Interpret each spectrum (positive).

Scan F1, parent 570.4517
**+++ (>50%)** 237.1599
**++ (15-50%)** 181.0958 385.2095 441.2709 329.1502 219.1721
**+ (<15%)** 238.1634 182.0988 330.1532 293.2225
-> No confident match or formula. RT = 475 s

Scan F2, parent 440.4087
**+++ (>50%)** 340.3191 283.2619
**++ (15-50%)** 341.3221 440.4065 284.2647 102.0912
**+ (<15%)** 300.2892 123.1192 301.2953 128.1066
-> Ion C27H54NO3+, likely [M+H]+ of C27H53NO3; structure open. Class: Fatty Acyls. Estimated probability 0.97. RT = 479 s.
Ranked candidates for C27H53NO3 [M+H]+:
0.21 CCCCCCCCCCCCCCCC(=O)OCCN1C(C)(C)CC(O)CC1(C)C (in silico)
0.79 other
Fragment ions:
102.0912 = C5H12NO+
283.2619 = C18H35O2+ (loss of C9H19NO)
300.2892 = C18H38NO2+ (loss of C9H16O)
340.3191 = C21H42NO2+ (loss of C6H12O)
440.4065 = precursor

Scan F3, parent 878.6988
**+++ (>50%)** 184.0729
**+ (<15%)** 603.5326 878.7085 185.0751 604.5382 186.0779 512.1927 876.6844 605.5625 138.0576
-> ether phosphatidylcholine; PC O-44:5; C52H96NO7P; [M+H]+. RT = 484 s.
Fragment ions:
603.5326 = C39H71O4+

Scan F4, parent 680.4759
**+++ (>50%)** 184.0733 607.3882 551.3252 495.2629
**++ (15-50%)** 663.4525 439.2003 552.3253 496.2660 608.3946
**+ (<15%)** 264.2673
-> The ion is C42H67NO4P+. Estimated probability 0.91. RT = 493 s.
Fragment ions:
264.2673 = C18H34N+
495.2629 = C30H40O4P+ (loss of C12H27N)
551.3252 = C34H48O4P+ (loss of C8H19N)
607.3882 = C38H56O4P+ (loss of C4H11N)
663.4525 = C42H64O4P+ (loss of NH3)

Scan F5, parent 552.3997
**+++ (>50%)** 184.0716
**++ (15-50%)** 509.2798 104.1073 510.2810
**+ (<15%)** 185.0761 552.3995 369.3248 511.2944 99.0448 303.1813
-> LPC 20:0, C28H58NO7P, [M+H]+; lysophosphatidylcholine by its class-specific fragments. RT = 493 s.
Fragment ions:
99.0448 = C5H7O2+
104.1073 = C5H14NO+
552.3995 = precursor

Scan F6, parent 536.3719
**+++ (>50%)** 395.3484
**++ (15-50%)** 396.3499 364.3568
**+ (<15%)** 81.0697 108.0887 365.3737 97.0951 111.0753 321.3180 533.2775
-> [M+H]+ of LPE 22:1, C27H54NO7P (rule-based lipid annotation). RT = 496 s.
Fragment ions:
81.0697 = C6H9+
364.3568 = C24H46NO+ (loss of C3H9O6P)

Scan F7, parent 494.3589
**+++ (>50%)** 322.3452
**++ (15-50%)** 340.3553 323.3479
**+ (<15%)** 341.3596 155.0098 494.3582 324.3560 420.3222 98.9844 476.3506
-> LPE O-20:1, C25H52NO6P, [M+H]+ (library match). (ether lysophosphatidylethanolamine). RT = 506 s.
Fragment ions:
155.0098 = C3H8O5P+
322.3452 = C22H44N+ (loss of C3H9O6P)
340.3553 = C22H46NO+ (loss of C3H7O5P)
420.3222 = C22H47NO4P+ (loss of C3H6O2)
476.3506 = C25H51NO5P+ (loss of H2O)
494.3582 = precursor

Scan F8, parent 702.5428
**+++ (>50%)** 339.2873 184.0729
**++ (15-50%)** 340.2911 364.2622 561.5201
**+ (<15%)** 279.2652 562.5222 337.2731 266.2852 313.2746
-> The ion is C39H77NO7P+. Estimated probability 1.00. RT = 508 s.
Fragment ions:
337.2731 = C21H37O3+
339.2873 = C21H39O3+
364.2622 = C25H34NO+

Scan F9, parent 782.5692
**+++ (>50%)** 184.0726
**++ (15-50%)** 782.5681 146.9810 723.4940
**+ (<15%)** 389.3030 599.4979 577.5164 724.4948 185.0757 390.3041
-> The ion is C42H82NNaO8P+. Estimated probability 0.97. RT = 515 s.
Fragment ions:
146.9810 = C2H5NaO4P+
599.4979 = C37H68NaO4+ (loss of C5H14NO4P)
723.4940 = C39H73NaO8P+ (loss of C3H9N)
782.5681 = precursor

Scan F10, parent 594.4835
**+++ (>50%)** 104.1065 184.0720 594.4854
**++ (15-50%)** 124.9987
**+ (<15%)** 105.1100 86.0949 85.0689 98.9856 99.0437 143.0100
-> Ion C32H69NO6P+, likely [M+H]+ of C32H68NO6P; structure open. Estimated probability 0.94. RT = 539 s.
Fragment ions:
104.1065 = C5H14NO+
124.9987 = C2H6O4P+
594.4854 = precursor

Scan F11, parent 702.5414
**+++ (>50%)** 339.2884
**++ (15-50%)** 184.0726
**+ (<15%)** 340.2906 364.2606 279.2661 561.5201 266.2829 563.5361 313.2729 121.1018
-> The ion is C39H77NO7P+. Class: Glycerophospholipids. Estimated probability 1.00. RT = 540 s.
Fragment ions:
266.2829 = C18H36N+
339.2884 = C21H39O3+
364.2606 = C18H39NO4P+

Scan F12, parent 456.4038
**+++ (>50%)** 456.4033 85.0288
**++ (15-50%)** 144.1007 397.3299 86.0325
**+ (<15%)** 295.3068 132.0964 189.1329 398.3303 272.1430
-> Fragments are those of a acylcarnitine. Mass fits CAR 20:0, C27H53NO4, as [M+H]+. RT = 564 s.
Fragment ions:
85.0288 = C4H5O2+
144.1007 = C7H14NO2+
397.3299 = C24H45O4+ (loss of C3H9N)
456.4033 = precursor

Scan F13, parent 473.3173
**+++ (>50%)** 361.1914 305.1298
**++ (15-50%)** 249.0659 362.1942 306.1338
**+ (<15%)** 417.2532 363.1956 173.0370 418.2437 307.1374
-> Ion C29H46O3P+, likely [M+H]+ of C29H45O3P; structure open. Class: Benzene and substituted derivatives. Estimated probability 0.94. RT = 588 s.
Ranked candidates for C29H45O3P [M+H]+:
0.25 CC(C)(C)c1ccc(OP(C)(=O)Oc2ccc(C(C)(C)C)cc2C(C)(C)C)c(C(C)(C)C)c1
0.14 bis(2,4-ditert-butylphenyl) methyl phosphite, COP(Oc1ccc(C(C)(C)C)cc1C(C)(C)C)Oc1ccc(C(C)(C)C)cc1C(C)(C)C
0.11 Cc1cc(C(C)(C)C)c(OP(O)Oc2ccc(C(C)(C)C)cc2C(C)(C)C)c(C(C)(C)C)c1
0.50 other
Fragment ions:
249.0659 = C13H14O3P+
305.1298 = C17H22O3P+ (loss of C12H24)
361.1914 = C21H30O3P+ (loss of C8H16)
417.2532 = C25H38O3P+ (loss of C4H8)

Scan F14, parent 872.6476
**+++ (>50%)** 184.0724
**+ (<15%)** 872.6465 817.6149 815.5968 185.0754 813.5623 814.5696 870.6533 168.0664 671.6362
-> The ion is C50H92NNaO7P+. This ion alone may not settle the call. Estimated probability 0.94. RT = 597 s

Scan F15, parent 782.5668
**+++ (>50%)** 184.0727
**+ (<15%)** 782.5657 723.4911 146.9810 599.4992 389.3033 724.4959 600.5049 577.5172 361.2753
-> The ion is C42H82NNaO8P+. Class: Glycerophospholipids. Estimated probability 0.97. RT = 611 s.
Fragment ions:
146.9810 = C2H5NaO4P+
389.3033 = C25H41O3+
599.4992 = C37H68NaO4+ (loss of C5H14NO4P)
723.4911 = C39H73NaO8P+ (loss of C3H9N)
782.5657 = precursor

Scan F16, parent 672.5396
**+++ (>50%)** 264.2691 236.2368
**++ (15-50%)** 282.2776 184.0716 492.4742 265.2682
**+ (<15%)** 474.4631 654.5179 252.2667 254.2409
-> Fragments are those of a hexosylceramide. Mass fits HexCer 32:1;O2, C38H73NO8, as [M+H]+. RT = 615 s.
Fragment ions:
236.2368 = C16H30N+
282.2776 = C18H36NO+

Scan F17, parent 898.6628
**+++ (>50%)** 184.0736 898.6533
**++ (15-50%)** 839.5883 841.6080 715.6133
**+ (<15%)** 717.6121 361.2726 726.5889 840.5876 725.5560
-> Not annotated. RT = 619 s

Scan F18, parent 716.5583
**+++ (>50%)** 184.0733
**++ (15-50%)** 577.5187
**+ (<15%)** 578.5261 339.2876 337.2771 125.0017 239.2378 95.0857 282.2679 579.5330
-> ether phosphatidylcholine; PC O-32:2; C40H78NO7P; [M+H]+. Only the total of carbons and double bonds is known. RT = 627 s.
Fragment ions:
339.2876 = C21H39O3+
577.5187 = C37H69O4+ (loss of C3H10NO3P)
578.5261 = C33H73NO4P+ (loss of C7H6O3)

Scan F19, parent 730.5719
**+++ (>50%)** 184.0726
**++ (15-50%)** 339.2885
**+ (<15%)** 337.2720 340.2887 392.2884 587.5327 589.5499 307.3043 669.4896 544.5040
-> The ion is C41H81NO7P+. Estimated probability 1.00. RT = 639 s.
Fragment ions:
337.2720 = C21H37O3+
339.2885 = C21H39O3+

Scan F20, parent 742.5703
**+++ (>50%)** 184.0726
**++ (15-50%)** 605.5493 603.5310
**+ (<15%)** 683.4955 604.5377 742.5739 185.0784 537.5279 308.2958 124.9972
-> Ion C42H81NO7P+, likely [M+H]+ of C42H80NO7P; structure open. Class: Glycerophospholipids. Estimated probability 0.92. RT = 642 s.
Fragment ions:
603.5310 = C39H71O4+ (loss of C3H10NO3P)
605.5493 = C39H73O4+ (loss of C3H8NO3P)
742.5739 = precursor

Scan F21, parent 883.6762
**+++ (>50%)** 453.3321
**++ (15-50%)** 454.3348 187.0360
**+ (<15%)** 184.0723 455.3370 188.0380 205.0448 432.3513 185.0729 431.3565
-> No annotation. RT = 664 s

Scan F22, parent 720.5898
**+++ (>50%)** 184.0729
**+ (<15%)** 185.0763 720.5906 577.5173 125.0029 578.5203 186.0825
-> Lipid: PC O-32:0 (C40H82NO7P, [M+H]+). RT = 674 s

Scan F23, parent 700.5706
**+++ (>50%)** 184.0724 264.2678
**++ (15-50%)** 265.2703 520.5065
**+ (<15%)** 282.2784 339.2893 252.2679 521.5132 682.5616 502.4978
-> hexosylceramide; HexCer 18:1;O2/16:0; C40H77NO8; [M+H]+. RT = 676 s.
Fragment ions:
252.2679 = C17H34N+
264.2678 = C18H34N+
282.2784 = C18H36NO+
339.2893 = C21H39O3+
502.4978 = C34H64NO+ (loss of C6H14O7)
520.5065 = C34H66NO2+ (loss of C6H12O6)
682.5616 = C40H76NO7+ (loss of H2O)

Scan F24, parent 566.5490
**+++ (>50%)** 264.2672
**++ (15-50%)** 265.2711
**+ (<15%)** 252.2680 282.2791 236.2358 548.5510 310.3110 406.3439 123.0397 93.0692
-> [M+H]+ of Cer 18:1;O2/18:0, C36H71NO3 (rule-based lipid annotation). RT = 677 s.
Fragment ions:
236.2358 = C16H30N+
252.2680 = C17H34N+
264.2672 = C18H34N+
282.2791 = C18H36NO+

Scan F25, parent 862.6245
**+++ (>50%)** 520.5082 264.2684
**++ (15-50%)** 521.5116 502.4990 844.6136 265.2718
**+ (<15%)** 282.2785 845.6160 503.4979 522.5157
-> Hex2Cer 18:1;O2/16:0, C46H87NO13, [M+H]+ (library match). Compound class: dihexosylceramide. RT = 690 s.
Fragment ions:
264.2684 = C18H34N+
282.2785 = C18H36NO+
520.5082 = C34H66NO2+
844.6136 = C46H86NO12+ (loss of H2O)

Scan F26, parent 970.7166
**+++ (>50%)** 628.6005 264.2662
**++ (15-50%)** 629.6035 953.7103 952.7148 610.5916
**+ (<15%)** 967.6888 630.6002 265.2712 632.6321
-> Ion C54H100NO13+, likely [M+H]+ of C54H99NO13; structure open. Class: Sphingolipids. Estimated probability 0.93. RT = 692 s.
Fragment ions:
610.5916 = C42H76NO+
628.6005 = C42H78NO2+
630.6002 = C38H80NO5+
632.6321 = C42H82NO2+
953.7103 = C54H99NO12+•

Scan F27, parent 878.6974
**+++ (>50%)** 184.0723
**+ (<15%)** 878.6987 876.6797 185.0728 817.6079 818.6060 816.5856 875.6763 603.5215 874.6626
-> [M+H]+ of PC O-44:5, C52H96NO7P (rule-based lipid annotation). RT = 695 s

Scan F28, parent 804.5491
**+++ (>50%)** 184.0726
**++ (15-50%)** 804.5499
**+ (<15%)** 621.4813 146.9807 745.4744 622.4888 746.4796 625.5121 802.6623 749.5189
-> [M+H]+ of PC 38:7, C46H78NO8P. Estimated probability 0.91. RT = 697 s

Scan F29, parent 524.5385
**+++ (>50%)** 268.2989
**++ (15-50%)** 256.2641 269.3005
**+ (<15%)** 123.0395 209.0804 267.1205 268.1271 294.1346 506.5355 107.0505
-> The ion is C34H70NO2+. Estimated probability 0.95. RT = 702 s.
Fragment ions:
268.2989 = C18H38N+

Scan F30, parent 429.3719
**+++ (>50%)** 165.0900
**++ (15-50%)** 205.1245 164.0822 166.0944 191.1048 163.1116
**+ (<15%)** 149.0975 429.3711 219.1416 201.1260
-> The ion is C29H49O2+. Estimated probability 0.99. RT = 706 s.
Fragment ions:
163.1116 = C11H15O+
164.0822 = C10H12O2+•
165.0900 = C10H13O2+
201.1260 = C14H17O+
429.3711 = precursor

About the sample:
Organism: Homo sapiens
MS platform: maXis
This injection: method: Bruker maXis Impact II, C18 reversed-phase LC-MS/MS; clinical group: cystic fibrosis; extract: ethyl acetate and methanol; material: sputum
Dataset: Longitudinal CF Sputum Samples
MassIVE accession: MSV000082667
